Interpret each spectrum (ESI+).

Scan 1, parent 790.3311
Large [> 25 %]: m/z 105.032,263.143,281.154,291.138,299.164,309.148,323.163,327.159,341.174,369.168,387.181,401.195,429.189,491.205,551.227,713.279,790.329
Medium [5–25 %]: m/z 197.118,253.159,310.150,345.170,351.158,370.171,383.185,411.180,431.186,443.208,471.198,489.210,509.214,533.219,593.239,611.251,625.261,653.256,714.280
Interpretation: C39H52NO16+; most likely C39H48O16 as [M+NH4]+. No structure assigned. Confidence 0.98. Elutes at 6.4 min.
Peak formulas, by exact mass: 105.032: C7H5O+ | 197.118: C11H17O3+ | 253.159: C18H21O+ | 263.143: C19H19O+ | 281.154: C19H21O2+ | 291.138: C20H19O2+ | 299.164: C19H23O3+ | 309.148: C20H21O3+ | 323.163: C21H23O3+ | 327.159: C20H23O4+ | 341.174: C21H25O4+ | 345.170: C20H25O5+ | 351.158: C22H23O4+ | 369.168: C22H25O5+ | 383.185: C23H27O5+ | 387.181: C22H27O6+ | 401.195: C23H29O6+ | 411.180: C24H27O6+ | 429.189: C24H29O7+ | 431.186: C27H27O5+ | 443.208: C25H31O7+ | 471.198: C26H31O8+ | 489.210: C26H33O9+ | 491.205: C29H31O7+ | 509.214: C29H33O8+ | 551.227: C31H35O9+ | 625.261: C34H41O11+ | 653.256: C35H41O12+ | 713.279: C37H45O14+ (C2H7NO2 lost) | 790.329: precursor

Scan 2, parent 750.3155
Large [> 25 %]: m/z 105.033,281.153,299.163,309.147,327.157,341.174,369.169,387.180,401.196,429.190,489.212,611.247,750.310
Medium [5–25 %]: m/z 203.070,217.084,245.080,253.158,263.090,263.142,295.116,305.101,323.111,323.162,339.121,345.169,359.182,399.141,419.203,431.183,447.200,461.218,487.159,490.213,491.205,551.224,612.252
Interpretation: C40H48NO13+; most likely C40H44O13 as [M+NH4]+. No structure assigned. Confidence 0.98. Elutes at 6.4 min.
Peak formulas, by exact mass: 105.033: C7H5O+ | 203.070: C12H11O3+ | 217.084: C13H13O3+ | 245.080: C14H13O4+ | 253.158: C18H21O+ | 263.090: C14H15O5+ | 263.142: C19H19O+ | 281.153: C19H21O2+ | 295.116: C15H19O6+ | 299.163: C19H23O3+ | 305.101: C16H17O6+ | 309.147: C20H21O3+ | 323.111: C16H19O7+ | 323.162: C21H23O3+ | 327.157: C20H23O4+ | 339.121: C20H19O5+ | 341.174: C21H25O4+ | 345.169: C20H25O5+ | 359.182: C28H23+ | 369.169: C22H25O5+ | 387.180: C22H27O6+ | 399.141: C22H23O7+ | 401.196: C23H29O6+ | 429.190: C24H29O7+ | 431.183: C27H27O5+ | 447.200: C24H31O8+ | 461.218: C25H33O8+ | 487.159: C25H27O10+ | 489.212: C26H33O9+ | 491.205: C29H31O7+ | 551.224: C31H35O9+ | 611.247: C33H39O11+ | 750.310: precursor

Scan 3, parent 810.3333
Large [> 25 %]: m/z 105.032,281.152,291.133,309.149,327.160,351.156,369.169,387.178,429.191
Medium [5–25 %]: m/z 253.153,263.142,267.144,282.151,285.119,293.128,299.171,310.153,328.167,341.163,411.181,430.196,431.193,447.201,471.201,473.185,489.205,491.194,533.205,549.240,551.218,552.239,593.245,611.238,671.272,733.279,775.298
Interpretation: Composition C42H52NO15+; not identified further. Confidence 0.98. Elutes at 6.3 min.
Peak formulas, by exact mass: 105.032: C7H5O+ | 263.142: C19H19O+ | 267.144: C11H23O7+ | 281.152: C19H21O2+ | 285.119: C10H21O9+ | 299.171: C12H27O8+ | 309.149: C20H21O3+ | 327.160: C20H23O4+ | 341.163: C20H23NO4+• | 369.169: C22H25O5+ | 387.178: C22H27O6+ | 411.181: C24H27O6+ | 429.191: C24H29O7+ | 447.201: C24H31O8+ | 471.201: C26H31O8+ | 473.185: C18H33O14+ | 549.240: C24H39NO13+• | 552.239: C34H34NO6+ | 593.245: C26H41O15+ | 671.272: C35H43O13+ | 733.279: C39H43NO13+• | 775.298: C42H47O14+ (H2O + NH3 lost)

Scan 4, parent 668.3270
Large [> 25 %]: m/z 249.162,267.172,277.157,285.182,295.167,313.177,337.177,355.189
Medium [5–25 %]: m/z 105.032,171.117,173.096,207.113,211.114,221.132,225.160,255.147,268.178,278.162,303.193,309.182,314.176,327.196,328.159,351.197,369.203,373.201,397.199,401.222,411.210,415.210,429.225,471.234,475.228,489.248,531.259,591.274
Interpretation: C33H50NO13+; most likely C33H46O13 as [M+NH4]+. No structure assigned. Confidence 0.92. Elutes at 6.3 min.
Peak formulas, by exact mass: 171.117: C13H15+ | 173.096: C12H13O+ | 221.132: C17H17+ | 267.172: C19H23O+ | 277.157: C20H21O+ | 295.167: C20H23O2+ | 303.193: C19H27O3+ | 314.176: C19H24NO3+ | 327.196: C21H27O3+ | 328.159: C12H26NO9+ | 337.177: C22H25O3+ | 351.197: C23H27O3+ | 355.189: C22H27O4+ | 369.203: C23H29O4+ | 373.201: C22H29O5+ | 397.199: C24H29O5+ | 415.210: C24H31O6+ | 429.225: C25H33O6+ | 471.234: C27H35O7+ | 489.248: C27H37O8+ | 531.259: C29H39O9+
Possible structures for C33H46O13 [M+NH4]+ (probability): CCC(=O)OC1C(C)CC2(OC(C)=O)C1C(OC(C)=O)C13COC(C)(C2OC(C)=O)C1C(C(C)(C)OC(C)=O)C=CC3OC(C)=O (in silico): 0.11 | none of these: 0.89

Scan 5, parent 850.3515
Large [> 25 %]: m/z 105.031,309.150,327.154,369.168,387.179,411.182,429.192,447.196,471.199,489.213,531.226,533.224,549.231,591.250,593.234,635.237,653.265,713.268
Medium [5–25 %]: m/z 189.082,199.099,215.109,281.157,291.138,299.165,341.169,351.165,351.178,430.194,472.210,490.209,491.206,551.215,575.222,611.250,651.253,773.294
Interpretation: Composition C41H56NO18+; not identified further. Confidence 0.95. Elutes at 6.3 min.
Peak formulas, by exact mass: 199.099: C13H13NO+• | 291.138: C20H19O2+ | 299.165: C19H23O3+ | 309.150: C20H21O3+ | 351.165: C15H27O9+ | 351.178: C19H27O6+ | 369.168: C22H25O5+ | 387.179: C22H27O6+ | 411.182: C24H27O6+ | 429.192: C24H29O7+ | 447.196: C31H27O3+ | 471.199: C26H31O8+ | 472.210: C29H30NO5+ | 489.213: C26H33O9+ | 490.209: C25H32NO9+ | 491.206: C29H31O7+ | 533.224: C24H37O13+ | 549.231: C28H37O11+ | 591.250: C23H43O17+ | 593.234: C33H37O10+ | 635.237: C31H39O14+ | 653.265: C28H45O17+ | 713.268: C33H45O17+ | 773.294: C38H47NO16+•

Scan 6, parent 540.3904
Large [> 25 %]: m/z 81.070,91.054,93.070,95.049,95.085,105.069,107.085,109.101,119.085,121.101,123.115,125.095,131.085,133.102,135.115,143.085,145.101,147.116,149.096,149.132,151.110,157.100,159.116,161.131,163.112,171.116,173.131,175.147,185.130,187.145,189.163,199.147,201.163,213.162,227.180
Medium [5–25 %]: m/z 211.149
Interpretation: Composition C30H54NO7+; not identified further. Confidence 0.95. Elutes at 6.4 min.
Peak formulas, by exact mass: 81.070: C6H9+ | 91.054: C7H7+ | 93.070: C7H9+ | 95.049: C6H7O+ | 95.085: C7H11+ | 105.069: C8H9+ | 107.085: C8H11+ | 109.101: C8H13+ | 119.085: C9H11+ | 121.101: C9H13+ | 125.095: C8H13O+ | 131.085: C10H11+ | 133.102: C10H13+ | 143.085: C11H11+ | 145.101: C11H13+ | 147.116: C11H15+ | 149.096: C10H13O+ | 149.132: C11H17+ | 157.100: C12H13+ | 159.116: C12H15+ | 161.131: C12H17+ | 163.112: C11H15O+ | 171.116: C13H15+ | 175.147: C13H19+ | 189.163: C14H21+ | 199.147: C15H19+ | 201.163: C15H21+ | 211.149: C16H19+ | 213.162: C16H21+ | 227.180: C17H23+

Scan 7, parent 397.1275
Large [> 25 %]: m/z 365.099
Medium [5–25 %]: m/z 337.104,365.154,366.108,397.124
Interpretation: C22H21O7+; most likely C22H20O7 as [M+H]+. No structure assigned. Confidence 0.90. Elutes at 6.4 min.
Peak formulas, by exact mass: 365.099: C21H17O6+ (CH4O lost) | 366.108: C21H18O6+• | 397.124: precursor
Possible structures for C22H20O7 [M+H]+ (probability): COC(=O)Cc1c(C)c2ccc(OCC(=O)c3cccc(OC)c3)cc2oc1=O: 0.05 | COC(=O)Cc1c(C)c2ccc(OCC(=O)OCc3ccccc3)cc2oc1=O: 0.05 | none of these: 0.90

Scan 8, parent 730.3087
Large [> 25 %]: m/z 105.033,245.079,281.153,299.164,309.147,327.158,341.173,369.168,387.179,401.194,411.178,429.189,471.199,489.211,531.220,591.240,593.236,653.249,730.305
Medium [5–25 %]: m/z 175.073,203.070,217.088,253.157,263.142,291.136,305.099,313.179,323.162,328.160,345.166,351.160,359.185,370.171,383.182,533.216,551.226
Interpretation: Composition C37H48NO14+; not identified further. Class: Prenol lipids. Confidence 1.00. Elutes at 6.3 min.
Peak formulas, by exact mass: 105.033: C7H5O+ | 203.070: C12H11O3+ | 217.088: C16H11N+• | 245.079: C14H13O4+ | 253.157: C18H21O+ | 263.142: C19H19O+ | 281.153: C19H21O2+ | 291.136: C20H19O2+ | 299.164: C19H23O3+ | 309.147: C20H21O3+ | 313.179: C20H25O3+ | 323.162: C21H23O3+ | 327.158: C20H23O4+ | 341.173: C21H25O4+ | 345.166: C27H21+ | 351.160: C22H23O4+ | 359.185: C21H27O5+ | 369.168: C22H25O5+ | 383.182: C30H23+ | 387.179: C22H27O6+ | 401.194: C23H29O6+ | 411.178: C24H27O6+ | 429.189: C24H29O7+ | 471.199: C26H31O8+ | 489.211: C26H33O9+ | 531.220: C28H35O10+ | 533.216: C31H33O8+ | 551.226: C31H35O9+ | 591.240: C30H39O12+ | 593.236: C33H37O10+ | 653.249: C34H39NO12+• | 730.305: precursor

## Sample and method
Species: Euphorbia cyparissias
Acquired on: Maxis II q-TOF
Preparation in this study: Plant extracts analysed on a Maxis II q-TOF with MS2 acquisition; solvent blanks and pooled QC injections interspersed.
Study: Various plant parts
Repository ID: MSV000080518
